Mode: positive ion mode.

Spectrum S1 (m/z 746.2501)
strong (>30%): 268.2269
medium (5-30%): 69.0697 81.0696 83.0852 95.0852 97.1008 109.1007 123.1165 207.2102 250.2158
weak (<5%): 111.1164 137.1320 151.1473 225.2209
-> Formula only (level 4): ion C32H44NO19+; adduct uncertain. Observed at 17.9 min.
Peak formulas, by exact mass: 268.2269 = C16H30NO2+ | 250.2158 = C16H28NO+ | 225.2209 = C15H29O+ | 207.2102 = C15H27+ | 137.1320 = C10H17+ | 123.1165 = C9H15+ | 111.1164 = C8H15+ | 109.1007 = C8H13+ | 97.1008 = C7H13+ | 95.0852 = C7H11+ | 83.0852 = C6H11+ | 81.0696 = C6H9+ | 69.0697 = C5H9+

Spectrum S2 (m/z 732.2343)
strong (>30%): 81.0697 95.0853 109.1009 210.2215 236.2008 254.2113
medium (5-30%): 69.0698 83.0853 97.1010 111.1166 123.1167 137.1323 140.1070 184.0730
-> Precursor ion composition C31H42NO19+; no structure assigned. Observed at 17.8 min.
Peak formulas, by exact mass: 254.2113 = C15H28NO2+ | 236.2008 = C15H26NO+ | 210.2215 = C14H28N+ | 184.0730 = C9H12O4+• | 137.1323 = C10H17+ | 123.1167 = C9H15+ | 111.1166 = C8H15+ | 109.1009 = C8H13+ | 97.1010 = C7H13+ | 95.0853 = C7H11+ | 83.0853 = C6H11+ | 81.0697 = C6H9+ | 69.0698 = C5H9+

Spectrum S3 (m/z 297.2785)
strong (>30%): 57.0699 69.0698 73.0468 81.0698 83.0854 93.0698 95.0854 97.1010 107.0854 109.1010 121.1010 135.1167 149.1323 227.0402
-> The ion is C19H37O2+. Class: Fatty Acyls. Possibly formed in the source. Confidence 1.00. Observed at 17.9 min.
Peak formulas, by exact mass: 149.1323 = C11H17+ loss of C8H20O2 | 135.1167 = C10H15+ loss of C9H22O2 | 121.1010 = C9H13+ loss of C10H24O2 | 109.1010 = C8H13+ loss of C11H24O2 | 107.0854 = C8H11+ loss of C11H26O2 | 97.1010 = C7H13+ | 95.0854 = C7H11+ | 93.0698 = C7H9+ | 83.0854 = C6H11+ | 81.0698 = C6H9+ | 69.0698 = C5H9+ | 57.0699 = C4H9+

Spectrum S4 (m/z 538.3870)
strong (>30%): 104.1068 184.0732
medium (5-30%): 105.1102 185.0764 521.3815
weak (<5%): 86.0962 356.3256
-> Level 3: LPC 19:0 | C27H56NO7P | [M+H]+. Branching and the place of the chain on the backbone are not determined. Observed at 17.9 min.
Peak formulas, by exact mass: 184.0732 = C5H15NO4P+ | 104.1068 = C5H14NO+ | 86.0962 = C5H12N+

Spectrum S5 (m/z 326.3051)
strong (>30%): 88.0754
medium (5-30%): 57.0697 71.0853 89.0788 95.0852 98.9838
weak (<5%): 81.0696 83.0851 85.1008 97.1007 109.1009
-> The ion is C20H40NO2+. Confidence 1.00. Observed at 17.9 min.
Peak formulas, by exact mass: 95.0852 = C7H11+ | 88.0754 = C4H10NO+ | 71.0853 = C5H11+ | 57.0697 = C4H9+

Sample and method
Sample origin: Homo sapiens
Instrument: Orbitrap Eclipse
Material: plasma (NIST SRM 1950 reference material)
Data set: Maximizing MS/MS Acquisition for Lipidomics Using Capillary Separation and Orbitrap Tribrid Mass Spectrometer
Keywords: lipidomics, nanoLC, tribrid instrument
MassIVE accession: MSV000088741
